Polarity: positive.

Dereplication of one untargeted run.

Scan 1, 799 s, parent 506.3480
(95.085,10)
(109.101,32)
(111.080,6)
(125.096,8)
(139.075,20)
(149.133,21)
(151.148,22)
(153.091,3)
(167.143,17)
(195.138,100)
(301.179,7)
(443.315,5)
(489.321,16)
Ion C29H48NO6+, likely [M+NH4]+ of C29H44O6; structure open.
Peak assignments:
  95.085 = C7H11+
  109.101 = C8H13+
  111.080 = C7H11O+
  125.096 = C8H13O+
  139.075 = C8H11O2+
  149.133 = C11H17+
  151.148 = C11H19+
  167.143 = C11H19O+
  195.138 = C12H19O2+
  301.179 = C19H25O3+
  443.315 = C28H43O4+ (loss of CH5NO2)
  489.321 = C29H45O6+ (loss of NH3)

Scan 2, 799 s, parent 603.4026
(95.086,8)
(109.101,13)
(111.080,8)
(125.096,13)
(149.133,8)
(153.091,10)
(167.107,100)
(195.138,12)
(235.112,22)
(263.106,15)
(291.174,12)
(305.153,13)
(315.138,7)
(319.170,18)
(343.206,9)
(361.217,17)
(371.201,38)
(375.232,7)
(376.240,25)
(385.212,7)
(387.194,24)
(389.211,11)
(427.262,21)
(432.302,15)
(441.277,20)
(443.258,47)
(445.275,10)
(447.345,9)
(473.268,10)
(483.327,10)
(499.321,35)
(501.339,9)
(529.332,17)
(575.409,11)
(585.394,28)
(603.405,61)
Formula only (level 4): ion C39H55O5+; adduct uncertain.
Peak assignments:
  95.086 = C7H11+
  109.101 = C8H13+
  111.080 = C7H11O+
  125.096 = C8H13O+
  149.133 = C11H17+
  153.091 = C9H13O2+
  167.107 = C10H15O2+
  195.138 = C12H19O2+
  235.112 = C17H15O+
  263.106 = C18H15O2+
  291.174 = C21H23O+
  305.153 = C21H21O2+
  315.138 = C22H19O2+
  319.170 = C22H23O2+
  343.206 = C25H27O+
  361.217 = C25H29O2+
  371.201 = C26H27O2+
  375.232 = C26H31O2+
  376.240 = C26H32O2+•
  387.194 = C26H27O3+
  389.211 = C26H29O3+
  427.262 = C30H35O2+
  432.302 = C30H40O2+•
  441.277 = C31H37O2+
  443.258 = C30H35O3+
  445.275 = C30H37O3+
  447.345 = C28H47O4+
  473.268 = C31H37O4+
  483.327 = C34H43O2+
  499.321 = C34H43O3+
  501.339 = C34H45O3+
  529.332 = C35H45O4+ (loss of C4H10O)
  575.409 = C38H55O4+ (loss of CO)
  585.394 = C39H53O4+ (loss of H2O)
  603.405 = C39H55O5+ precursor

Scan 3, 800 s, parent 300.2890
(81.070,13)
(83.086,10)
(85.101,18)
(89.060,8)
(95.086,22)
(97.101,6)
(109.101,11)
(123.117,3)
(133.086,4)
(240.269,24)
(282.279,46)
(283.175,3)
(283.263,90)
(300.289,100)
The ion is C18H38NO2+. May be an in-source fragment.
Peak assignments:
  81.070 = C6H9+
  83.086 = C6H11+
  85.101 = C6H13+
  95.086 = C7H11+
  97.101 = C7H13+
  109.101 = C8H13+
  240.269 = C16H34N+ (loss of C2H4O2)
  282.279 = C18H36NO+ (loss of H2O)
  283.263 = C18H35O2+ (loss of NH3)
  300.289 = C18H38NO2+ precursor

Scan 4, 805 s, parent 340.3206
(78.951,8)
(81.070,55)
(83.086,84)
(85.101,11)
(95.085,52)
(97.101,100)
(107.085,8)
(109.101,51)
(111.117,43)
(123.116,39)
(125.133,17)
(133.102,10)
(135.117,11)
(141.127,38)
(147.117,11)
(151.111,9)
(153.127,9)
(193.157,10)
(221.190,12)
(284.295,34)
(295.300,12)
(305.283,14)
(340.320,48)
The ion is C21H42NO2+.
Peak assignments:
  81.070 = C6H9+
  83.086 = C6H11+
  85.101 = C6H13+
  95.085 = C7H11+
  97.101 = C7H13+
  107.085 = C8H11+
  109.101 = C8H13+
  111.117 = C8H15+
  123.116 = C9H15+
  125.133 = C9H17+
  133.102 = C10H13+
  135.117 = C10H15+
  141.127 = C9H17O+
  147.117 = C11H15+
  153.127 = C10H17O+
  284.295 = C18H38NO+ (loss of C3H4O)
  295.300 = C20H39O+ (loss of CH3NO)
  305.283 = C21H37O+ (loss of H2O + NH3)
  340.320 = C21H42NO2+ precursor

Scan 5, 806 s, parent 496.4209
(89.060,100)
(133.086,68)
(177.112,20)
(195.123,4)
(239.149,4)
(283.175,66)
Ion C26H58NO7+, likely [M+NH4]+ of C26H54O7; structure open.
Peak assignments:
  239.149 = C10H23O6+
  283.175 = C12H27O7+
Possible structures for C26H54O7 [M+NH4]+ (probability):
  0.30 3,6,9,12,15,18-Hexaoxadotriacontan-1-ol, CCCCCCCCCCCCCCOCCOCCOCCOCCOCCOCCO
  0.07 CCCCCCCCCCCCC(C)OCCOCCOCCOCCOCCOCCO (in silico)
  0.63 none of these

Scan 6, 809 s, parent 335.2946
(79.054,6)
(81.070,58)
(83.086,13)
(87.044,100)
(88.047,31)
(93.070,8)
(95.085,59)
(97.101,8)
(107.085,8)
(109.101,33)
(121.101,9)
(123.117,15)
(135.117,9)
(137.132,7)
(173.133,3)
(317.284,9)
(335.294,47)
The ion is C22H39O2+.
Peak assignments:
  79.054 = C6H7+
  81.070 = C6H9+
  83.086 = C6H11+
  87.044 = C4H7O2+
  93.070 = C7H9+
  95.085 = C7H11+
  97.101 = C7H13+
  107.085 = C8H11+
  109.101 = C8H13+
  121.101 = C9H13+
  123.117 = C9H15+
  135.117 = C10H15+
  137.132 = C10H17+
  317.284 = C22H37O+ (loss of H2O)
  335.294 = C22H39O2+ precursor

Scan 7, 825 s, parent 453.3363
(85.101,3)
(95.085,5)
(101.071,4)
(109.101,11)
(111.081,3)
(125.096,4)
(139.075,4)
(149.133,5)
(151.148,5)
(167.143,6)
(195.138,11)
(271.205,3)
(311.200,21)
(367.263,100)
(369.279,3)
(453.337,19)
The ion is C30H45O3+.
Peak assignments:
  95.085 = C7H11+
  109.101 = C8H13+
  139.075 = C8H11O2+
  149.133 = C11H17+
  151.148 = C11H19+
  167.143 = C11H19O+
  195.138 = C12H19O2+
  311.200 = C21H27O2+
  367.263 = C25H35O2+ (loss of C5H10O)
  453.337 = C30H45O3+ precursor

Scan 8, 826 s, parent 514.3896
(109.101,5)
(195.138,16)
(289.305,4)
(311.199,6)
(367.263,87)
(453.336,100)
The ion is C32H52NO4+.
Peak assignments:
  109.101 = C8H13+
  195.138 = C12H19O2+
  311.199 = C21H27O2+
  367.263 = C25H35O2+
  453.336 = C30H45O3+ (loss of C2H7NO)

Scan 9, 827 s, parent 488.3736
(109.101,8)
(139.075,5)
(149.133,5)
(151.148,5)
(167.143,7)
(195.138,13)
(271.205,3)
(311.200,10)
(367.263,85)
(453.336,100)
Ion C30H50NO4+, likely [M+NH4]+ of C30H46O4; structure open.
Peak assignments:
  109.101 = C8H13+
  139.075 = C8H11O2+
  149.133 = C11H17+
  151.148 = C11H19+
  167.143 = C11H19O+
  195.138 = C12H19O2+
  453.336 = C30H45O3+ (loss of H2O + NH3)

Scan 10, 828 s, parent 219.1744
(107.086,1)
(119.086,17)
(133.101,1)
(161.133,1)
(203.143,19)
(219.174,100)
The ion is C15H23O+.
Peak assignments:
  119.086 = C9H11+
  133.101 = C10H13+ (loss of C5H10O)
  161.133 = C12H17+ (loss of C3H6O)
  203.143 = C14H19O+ (loss of CH4)
  219.174 = C15H23O+ precursor

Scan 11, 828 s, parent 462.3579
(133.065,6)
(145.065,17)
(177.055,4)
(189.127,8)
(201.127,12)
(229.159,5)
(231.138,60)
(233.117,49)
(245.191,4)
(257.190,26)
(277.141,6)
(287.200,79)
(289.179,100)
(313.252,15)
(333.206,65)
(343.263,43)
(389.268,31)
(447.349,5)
Ion C28H48NO4+, likely [M+NH4]+ of C28H44O4; structure open.
Peak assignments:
  133.065 = C9H9O+
  145.065 = C10H9O+
  177.055 = C10H9O3+
  189.127 = C13H17O+
  201.127 = C14H17O+
  229.159 = C16H21O+
  231.138 = C15H19O2+
  233.117 = C14H17O3+
  245.191 = C17H25O+
  257.190 = C18H25O+
  287.200 = C19H27O2+
  289.179 = C18H25O3+
  313.252 = C22H33O+
  333.206 = C20H29O4+
  343.263 = C23H35O2+
  389.268 = C24H37O4+ (loss of C4H11N)

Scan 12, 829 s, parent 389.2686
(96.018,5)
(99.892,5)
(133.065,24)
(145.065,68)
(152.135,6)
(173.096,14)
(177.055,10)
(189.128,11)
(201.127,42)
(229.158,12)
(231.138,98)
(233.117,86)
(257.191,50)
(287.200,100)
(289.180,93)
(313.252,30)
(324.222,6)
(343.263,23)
The ion is C24H37O4+. May be an in-source fragment of 11.
Peak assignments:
  133.065 = C9H9O+
  145.065 = C10H9O+
  173.096 = C12H13O+
  177.055 = C10H9O3+
  189.128 = C13H17O+
  201.127 = C14H17O+
  229.158 = C16H21O+
  231.138 = C15H19O2+
  233.117 = C14H17O3+
  257.191 = C18H25O+
  287.200 = C19H27O2+
  289.180 = C18H25O3+
  313.252 = C22H33O+ (loss of C2H4O3)
  343.263 = C23H35O2+ (loss of CH2O2)

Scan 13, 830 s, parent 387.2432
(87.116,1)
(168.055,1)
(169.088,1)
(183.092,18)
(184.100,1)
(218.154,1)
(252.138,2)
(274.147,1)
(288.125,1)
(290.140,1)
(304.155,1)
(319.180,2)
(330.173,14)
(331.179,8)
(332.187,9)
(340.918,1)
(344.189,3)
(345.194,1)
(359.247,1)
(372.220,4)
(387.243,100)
The ion is C26H31N2O+.
Peak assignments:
  183.092 = C12H11N2+
  252.138 = C17H18NO+
  319.180 = C21H23N2O+ (loss of C5H8)
  330.173 = C22H22N2O+•
  331.179 = C22H23N2O+ (loss of C4H8)
  332.187 = C22H24N2O+•
  344.189 = C23H24N2O+•
  359.247 = C25H31N2+ (loss of CO)
  372.220 = C25H28N2O+•
  387.243 = C26H31N2O+ precursor
Possible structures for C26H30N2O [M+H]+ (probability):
  0.18 CC(C)(C)C1=CC(=Nc2ccc(Nc3ccccc3)cc2)C=C(C(C)(C)C)C1=O
  0.82 none of these

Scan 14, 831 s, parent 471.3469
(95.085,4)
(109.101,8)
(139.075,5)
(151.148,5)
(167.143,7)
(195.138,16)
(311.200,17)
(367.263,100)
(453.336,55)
The ion is C30H47O4+.
Peak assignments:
  95.085 = C7H11+
  109.101 = C8H13+
  139.075 = C8H11O2+
  151.148 = C11H19+
  167.143 = C11H19O+
  195.138 = C12H19O2+
  311.200 = C21H27O2+
  367.263 = C25H35O2+
  453.336 = C30H45O3+ (loss of H2O)

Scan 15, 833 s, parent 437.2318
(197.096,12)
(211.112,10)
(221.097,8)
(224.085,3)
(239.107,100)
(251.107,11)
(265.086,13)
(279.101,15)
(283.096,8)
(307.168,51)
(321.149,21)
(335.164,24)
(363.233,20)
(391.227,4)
Tentative composition C27H33O5+.
Peak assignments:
  197.096 = C14H13O+
  211.112 = C15H15O+
  221.097 = C16H13O+
  239.107 = C16H15O2+
  251.107 = C17H15O2+
  265.086 = C17H13O3+
  279.101 = C18H15O3+
  283.096 = C17H15O4+
  307.168 = C21H23O2+
  321.149 = C21H21O3+
  335.164 = C22H23O3+
  363.233 = C25H31O2+ (loss of C2H2O3)

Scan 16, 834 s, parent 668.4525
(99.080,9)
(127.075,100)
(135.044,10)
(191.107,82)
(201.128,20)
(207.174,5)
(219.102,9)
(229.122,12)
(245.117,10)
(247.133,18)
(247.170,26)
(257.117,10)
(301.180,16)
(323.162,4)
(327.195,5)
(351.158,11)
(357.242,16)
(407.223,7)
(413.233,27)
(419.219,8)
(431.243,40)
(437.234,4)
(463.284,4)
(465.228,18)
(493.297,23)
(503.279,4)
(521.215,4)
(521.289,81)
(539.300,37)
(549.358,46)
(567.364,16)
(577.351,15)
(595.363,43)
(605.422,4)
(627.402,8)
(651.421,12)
Ion C40H62NO7+, likely [M+NH4]+ of C40H58O7; structure open.
Peak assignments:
  99.080 = C6H11O+
  127.075 = C7H11O2+
  135.044 = C8H7O2+
  191.107 = C12H15O2+
  201.128 = C14H17O+
  207.174 = C14H23O+
  219.102 = C13H15O3+
  229.122 = C15H17O2+
  245.117 = C15H17O3+
  247.133 = C15H19O3+
  247.170 = C16H23O2+
  257.117 = C16H17O3+
  301.180 = C19H25O3+
  327.195 = C21H27O3+
  351.158 = C22H23O4+
  357.242 = C23H33O3+
  407.223 = C26H31O4+
  413.233 = C25H33O5+
  431.243 = C25H35O6+
  463.284 = C30H39O4+
  493.297 = C31H41O5+
  539.300 = C32H43O7+
  549.358 = C35H49O5+
  595.363 = C36H51O7+ (loss of C4H11N)
  605.422 = C39H57O5+ (loss of CH5NO2)

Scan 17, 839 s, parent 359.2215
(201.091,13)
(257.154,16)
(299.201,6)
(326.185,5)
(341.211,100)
The ion is C22H31O4+.
Peak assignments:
  201.091 = C13H13O2+
  257.154 = C17H21O2+
  299.201 = C20H27O2+ (loss of C2H4O2)
  341.211 = C22H29O3+ (loss of H2O)

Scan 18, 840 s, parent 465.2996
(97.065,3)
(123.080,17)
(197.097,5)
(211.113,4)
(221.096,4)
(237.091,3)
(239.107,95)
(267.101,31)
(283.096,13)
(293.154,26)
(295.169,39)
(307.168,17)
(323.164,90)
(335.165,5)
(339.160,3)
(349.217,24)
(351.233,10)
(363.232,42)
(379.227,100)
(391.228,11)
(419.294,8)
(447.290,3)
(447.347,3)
Tentative composition C30H41O4+.
Peak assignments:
  123.080 = C8H11O+
  197.097 = C14H13O+
  211.113 = C15H15O+
  239.107 = C16H15O2+
  267.101 = C17H15O3+
  283.096 = C17H15O4+
  293.154 = C20H21O2+
  295.169 = C20H23O2+
  307.168 = C21H23O2+
  323.164 = C21H23O3+
  335.165 = C22H23O3+
  349.217 = C24H29O2+
  351.233 = C24H31O2+
  363.232 = C25H31O2+
  379.227 = C25H31O3+ (loss of C5H10O)
  391.228 = C26H31O3+ (loss of C4H10O)
  419.294 = C29H39O2+ (loss of CH2O2)
